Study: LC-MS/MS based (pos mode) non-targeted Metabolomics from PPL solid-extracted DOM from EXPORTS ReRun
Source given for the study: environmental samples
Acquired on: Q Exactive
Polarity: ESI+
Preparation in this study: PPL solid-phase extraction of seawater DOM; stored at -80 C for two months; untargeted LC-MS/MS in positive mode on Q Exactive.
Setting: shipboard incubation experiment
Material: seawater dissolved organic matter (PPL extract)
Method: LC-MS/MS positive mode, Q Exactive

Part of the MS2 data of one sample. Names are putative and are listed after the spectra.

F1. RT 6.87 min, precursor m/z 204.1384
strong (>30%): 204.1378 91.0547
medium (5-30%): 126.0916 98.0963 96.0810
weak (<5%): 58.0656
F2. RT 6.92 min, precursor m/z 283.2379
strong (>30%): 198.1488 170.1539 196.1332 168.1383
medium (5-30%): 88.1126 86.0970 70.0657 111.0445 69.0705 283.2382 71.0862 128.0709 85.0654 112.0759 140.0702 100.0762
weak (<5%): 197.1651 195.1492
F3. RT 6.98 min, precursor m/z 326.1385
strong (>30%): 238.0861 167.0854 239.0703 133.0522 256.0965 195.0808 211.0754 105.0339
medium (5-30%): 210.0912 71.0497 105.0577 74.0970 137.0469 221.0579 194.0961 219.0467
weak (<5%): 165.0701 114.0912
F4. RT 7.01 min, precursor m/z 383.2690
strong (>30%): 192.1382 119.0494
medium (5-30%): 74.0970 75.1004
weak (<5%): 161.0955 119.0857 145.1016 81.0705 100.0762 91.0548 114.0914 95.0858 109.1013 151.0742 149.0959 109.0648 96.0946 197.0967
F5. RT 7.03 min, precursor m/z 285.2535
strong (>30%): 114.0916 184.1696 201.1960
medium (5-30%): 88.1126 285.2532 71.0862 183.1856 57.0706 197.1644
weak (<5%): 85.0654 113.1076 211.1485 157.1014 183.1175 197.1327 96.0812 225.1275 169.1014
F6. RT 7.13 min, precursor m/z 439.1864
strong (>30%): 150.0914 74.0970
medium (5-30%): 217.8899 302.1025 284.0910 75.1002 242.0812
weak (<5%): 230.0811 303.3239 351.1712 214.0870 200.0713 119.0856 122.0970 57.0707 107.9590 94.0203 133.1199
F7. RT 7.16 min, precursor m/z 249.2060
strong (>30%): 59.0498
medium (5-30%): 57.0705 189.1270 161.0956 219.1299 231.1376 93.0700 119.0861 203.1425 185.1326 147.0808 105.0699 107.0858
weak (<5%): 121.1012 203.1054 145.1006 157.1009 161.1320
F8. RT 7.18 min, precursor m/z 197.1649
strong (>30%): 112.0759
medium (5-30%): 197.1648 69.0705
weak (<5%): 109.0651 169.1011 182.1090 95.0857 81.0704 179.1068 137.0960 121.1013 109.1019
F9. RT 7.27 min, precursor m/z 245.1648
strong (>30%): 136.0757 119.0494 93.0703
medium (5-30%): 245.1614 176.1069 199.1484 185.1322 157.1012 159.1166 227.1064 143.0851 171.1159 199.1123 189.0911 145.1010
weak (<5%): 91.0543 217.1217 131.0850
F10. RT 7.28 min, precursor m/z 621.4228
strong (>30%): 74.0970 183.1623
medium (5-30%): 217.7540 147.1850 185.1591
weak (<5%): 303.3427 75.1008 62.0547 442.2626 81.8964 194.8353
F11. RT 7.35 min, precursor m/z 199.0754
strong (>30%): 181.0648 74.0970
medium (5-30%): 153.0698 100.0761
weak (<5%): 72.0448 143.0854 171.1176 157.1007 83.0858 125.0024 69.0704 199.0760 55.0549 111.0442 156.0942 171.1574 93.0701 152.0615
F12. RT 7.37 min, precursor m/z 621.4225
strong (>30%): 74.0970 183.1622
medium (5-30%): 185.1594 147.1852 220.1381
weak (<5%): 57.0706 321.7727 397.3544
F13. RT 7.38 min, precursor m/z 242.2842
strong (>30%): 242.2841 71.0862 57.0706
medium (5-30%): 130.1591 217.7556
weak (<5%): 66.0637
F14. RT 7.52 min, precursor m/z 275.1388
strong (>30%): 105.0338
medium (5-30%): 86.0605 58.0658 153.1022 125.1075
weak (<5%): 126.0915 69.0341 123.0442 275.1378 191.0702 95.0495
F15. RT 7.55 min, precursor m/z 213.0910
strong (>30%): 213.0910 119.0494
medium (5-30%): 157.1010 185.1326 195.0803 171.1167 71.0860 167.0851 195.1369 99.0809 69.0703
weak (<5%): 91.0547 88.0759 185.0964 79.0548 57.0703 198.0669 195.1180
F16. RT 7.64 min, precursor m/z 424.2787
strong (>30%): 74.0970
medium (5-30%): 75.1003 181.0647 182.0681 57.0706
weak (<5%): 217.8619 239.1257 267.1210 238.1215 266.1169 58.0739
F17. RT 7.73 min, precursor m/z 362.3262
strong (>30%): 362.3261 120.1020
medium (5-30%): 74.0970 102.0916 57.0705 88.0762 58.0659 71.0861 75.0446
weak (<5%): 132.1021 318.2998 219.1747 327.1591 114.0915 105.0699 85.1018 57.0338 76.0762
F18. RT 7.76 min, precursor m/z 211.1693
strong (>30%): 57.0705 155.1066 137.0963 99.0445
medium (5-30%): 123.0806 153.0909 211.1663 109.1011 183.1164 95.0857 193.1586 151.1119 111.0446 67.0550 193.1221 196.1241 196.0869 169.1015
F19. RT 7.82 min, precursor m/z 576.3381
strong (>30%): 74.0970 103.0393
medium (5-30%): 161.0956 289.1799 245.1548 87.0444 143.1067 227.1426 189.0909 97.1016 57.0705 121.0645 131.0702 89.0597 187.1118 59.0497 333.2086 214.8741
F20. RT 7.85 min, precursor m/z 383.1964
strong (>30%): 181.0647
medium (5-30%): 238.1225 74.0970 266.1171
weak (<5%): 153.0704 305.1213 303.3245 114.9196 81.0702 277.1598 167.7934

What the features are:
F1 (204.1384): C13H18NO+; most likely C13H17NO as [M+H]+. No structure assigned.
Peak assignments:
- 58.0656 = C3H8N+ (C10H10O lost)
- 91.0547 = C7H7+ (C6H11NO lost)
- 96.0810 = C6H10N+ (C7H8O lost)
- 98.0963 = C6H12N+ (C7H6O lost)
- 126.0916 = C7H12NO+ (C6H6 lost)
- 204.1378 = precursor
F2 (283.2379): Composition C16H31N2O2+; not identified further.
Peak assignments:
- 69.0705 = C5H9+
- 70.0657 = C4H8N+
- 71.0862 = C5H11+
- 85.0654 = C5H9O+ (C11H22N2O lost)
- 86.0970 = C5H12N+ (C11H19NO2 lost)
- 88.1126 = C5H14N+ (C11H17NO2 lost)
- 100.0762 = C5H10NO+ (C11H21NO lost)
- 111.0445 = C6H7O2+ (C10H24N2 lost)
- 112.0759 = C6H10NO+ (C10H21NO lost)
- 128.0709 = C6H10NO2+ (C10H21N lost)
- 140.0702 = C7H10NO2+ (C9H21N lost)
- 168.1383 = C10H18NO+ (C6H13NO lost)
- 170.1539 = C10H20NO+ (C6H11NO lost)
- 196.1332 = C11H18NO2+ (C5H13N lost)
- 198.1488 = C11H20NO2+ (C5H11N lost)
- 283.2382 = precursor
F3 (326.1385): Composition C19H20NO4+; not identified further.
Peak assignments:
- 71.0497 = C4H7O+
- 74.0970 = C4H12N+
- 105.0339 = C7H5O+
- 105.0577 = C7H7N+•
- 133.0522 = C8H7NO+•
- 137.0469 = C7H7NO2+•
- 165.0701 = C13H9+ (C6H11NO4 lost)
- 167.0854 = C13H11+ (C6H9NO4 lost)
- 194.0961 = C14H12N+ (C5H8O4 lost)
- 195.0808 = C14H11O+ (C5H9NO3 lost)
- 210.0912 = C14H12NO+ (C5H8O3 lost)
- 211.0754 = C14H11O2+ (C5H9NO2 lost)
- 238.0861 = C15H12NO2+ (C4H8O2 lost)
- 239.0703 = C15H11O3+ (C4H9NO lost)
- 256.0965 = C15H14NO3+ (C4H6O lost)
F4 (383.2690): Composition C24H35N2O2+; not identified further.
Peak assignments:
- 74.0970 = C4H12N+
- 119.0494 = C8H7O+
- 161.0955 = C11H13O+
- 192.1382 = C12H18NO+ (C12H17NO lost)
F5 (285.2535): C16H33N2O2+; most likely C16H32N2O2 as [M+H]+. No structure assigned. Likely class: Fatty Acyls.
Peak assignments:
- 57.0706 = C4H9+
- 71.0862 = C5H11+
- 88.1126 = C5H14N+ (C11H19NO2 lost)
- 114.0916 = C6H12NO+ (C10H21NO lost)
- 183.1856 = C11H23N2+ (C5H10O2 lost)
- 184.1696 = C11H22NO+ (C5H11NO lost)
- 197.1644 = C11H21N2O+ (C5H12O lost)
- 201.1960 = C11H25N2O+ (C5H8O lost)
- 285.2532 = precursor
Structure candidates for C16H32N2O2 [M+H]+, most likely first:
- 0.10 CCCCCNC(=O)CCCCCNC(=O)CCCC (in silico)
- 0.90 other
F6 (439.1864): Composition C24H27N2O6+; not identified further.
Peak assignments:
- 74.0970 = C4H12N+
- 150.0914 = C9H12NO+
- 230.0811 = C13H12NO3+
- 242.0812 = C14H12NO3+ (C10H15NO3 lost)
- 302.1025 = C16H16NO5+ (C8H11NO lost)
F7 (249.2060): C13H29O4+; most likely C13H28O4 as [M+H]+. No structure assigned. Likely class: Organooxygen compounds.
Peak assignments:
- 57.0705 = C4H9+ (C9H20O4 lost)
- 59.0498 = C3H7O+ (C10H22O3 lost)
- 93.0700 = C7H9+ (C6H20O4 lost)
- 105.0699 = C8H9+ (C5H20O4 lost)
- 107.0858 = C8H11+ (C5H18O4 lost)
- 119.0861 = C9H11+ (C4H18O4 lost)
- 121.1012 = C9H13+ (C4H16O4 lost)
- 161.1320 = C12H17+ (CH12O4 lost)
F8 (197.1649): Composition C11H21N2O+; not identified further.
Peak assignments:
- 69.0705 = C5H9+ (C6H12N2O lost)
- 112.0759 = C6H10NO+ (C5H11N lost)
- 197.1648 = precursor
F9 (245.1648): Composition C15H21N2O+; not identified further.
Peak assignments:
- 91.0543 = C7H7+ (C8H14N2O lost)
- 93.0703 = C7H9+ (C8H12N2O lost)
- 119.0494 = C8H7O+ (C7H14N2 lost)
- 131.0850 = C10H11+ (C5H10N2O lost)
- 136.0757 = C8H10NO+ (C7H11N lost)
- 143.0851 = C11H11+ (C4H10N2O lost)
- 145.1010 = C11H13+ (C4H8N2O lost)
- 157.1012 = C12H13+ (C3H8N2O lost)
- 159.1166 = C12H15+ (C3H6N2O lost)
- 176.1069 = C11H14NO+ (C4H7N lost)
- 185.1322 = C14H17+ (CH4N2O lost)
- 199.1123 = C14H15O+ (CH6N2 lost)
F10 (621.4228): No annotation.
F11 (199.0754): C13H11O2+; most likely C13H10O2 as [M+H]+. No structure assigned.
Peak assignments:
- 153.0698 = C12H9+ (CH2O2 lost)
- 181.0648 = C13H9O+ (H2O lost)
- 199.0760 = precursor
Structure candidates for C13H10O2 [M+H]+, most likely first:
- 0.05 Xanthydrol, OC1c2ccccc2Oc2ccccc21
- 0.04 4-phenylbenzoic-acid, O=C(O)c1ccc(-c2ccccc2)cc1
- 0.03 2-phenylbenzoic acid, O=C(O)c1ccccc1-c1ccccc1
- 0.88 other
F12 (621.4225): No confident match or formula.
F13 (242.2842): Composition C16H36N+; not identified further.
Peak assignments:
- 57.0706 = C4H9+ (C12H27N lost)
- 71.0862 = C5H11+ (C11H25N lost)
- 130.1591 = C8H20N+ (C8H16 lost)
- 242.2841 = precursor
F14 (275.1388): Best ion formula, uncertain: C15H19N2O3+.
Peak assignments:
- 58.0658 = C3H8N+
- 86.0605 = C4H8NO+ (C11H11NO2 lost)
- 105.0338 = C7H5O+ (C8H14N2O2 lost)
- 125.1075 = C7H13N2+ (C8H6O3 lost)
- 153.1022 = C8H13N2O+ (C7H6O2 lost)
- 275.1378 = precursor
F15 (213.0910): Composition C14H13O2+; not identified further.
Peak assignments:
- 79.0548 = C6H7+ (C8H6O2 lost)
- 91.0547 = C7H7+ (C7H6O2 lost)
- 119.0494 = C8H7O+ (C6H6O lost)
- 157.1010 = C12H13+ (C2O2 lost)
- 167.0851 = C13H11+ (CH2O2 lost)
- 185.0964 = C13H13O+ (CO lost)
- 195.0803 = C14H11O+ (H2O lost)
- 213.0910 = precursor
Structure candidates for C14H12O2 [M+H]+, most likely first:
- 0.23 stilbene-4,4'-diol, Oc1ccc(C=Cc2ccc(O)cc2)cc1
- 0.77 other
F16 (424.2787): Unknown.
F17 (362.3262): C20H44NO4+; most likely C20H44NO4 as [M]+. No structure assigned.
Peak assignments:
- 57.0705 = C4H9+
- 58.0659 = C3H8N+
- 71.0861 = C5H11+
- 74.0970 = C4H12N+
- 75.0446 = C3H7O2+
- 88.0762 = C4H10NO+
- 102.0916 = C5H12NO+
- 114.0915 = C6H12NO+
- 120.1020 = C5H14NO2+
- 132.1021 = C6H14NO2+
- 362.3261 = precursor
Structure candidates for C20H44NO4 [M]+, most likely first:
- 0.38 CCCCCCCCCCCCOCC(O)C[N+](C)(CCO)CCO
- 0.62 other
F18 (211.1693): C13H23O2+; most likely C13H22O2 as [M+H]+. No structure assigned.
Peak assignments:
- 57.0705 = C4H9+ (C9H14O2 lost)
- 67.0550 = C5H7+ (C8H16O2 lost)
- 95.0857 = C7H11+ (C6H12O2 lost)
- 99.0445 = C5H7O2+ (C8H16 lost)
- 109.1011 = C8H13+ (C5H10O2 lost)
- 111.0446 = C6H7O2+ (C7H16 lost)
- 123.0806 = C8H11O+ (C5H12O lost)
- 137.0963 = C9H13O+ (C4H10O lost)
- 151.1119 = C10H15O+ (C3H8O lost)
- 153.0909 = C9H13O2+ (C4H10 lost)
- 155.1066 = C9H15O2+ (C4H8 lost)
- 193.1586 = C13H21O+ (H2O lost)
F19 (576.3381): Composition C28H50NO11+; not identified further.
Peak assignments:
- 57.0705 = C4H9+
- 59.0497 = C3H7O+
- 87.0444 = C4H7O2+
- 89.0597 = C4H9O2+
- 97.1016 = C7H13+
- 103.0393 = C4H7O3+
- 121.0645 = C8H9O+
- 131.0702 = C6H11O3+
- 143.1067 = C8H15O2+
- 161.0956 = C11H13O+
- 187.1118 = C13H15O+
- 189.0909 = C12H13O2+
- 227.1426 = C16H19O+
- 245.1548 = C16H21O2+
- 289.1799 = C18H25O3+
F20 (383.1964): C22H27N2O4+; most likely C22H26N2O4 as [M+H]+. No structure assigned.
Peak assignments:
- 74.0970 = C4H12N+
- 181.0647 = C13H9O+
- 238.1225 = C16H16NO+ (C6H11NO3 lost)
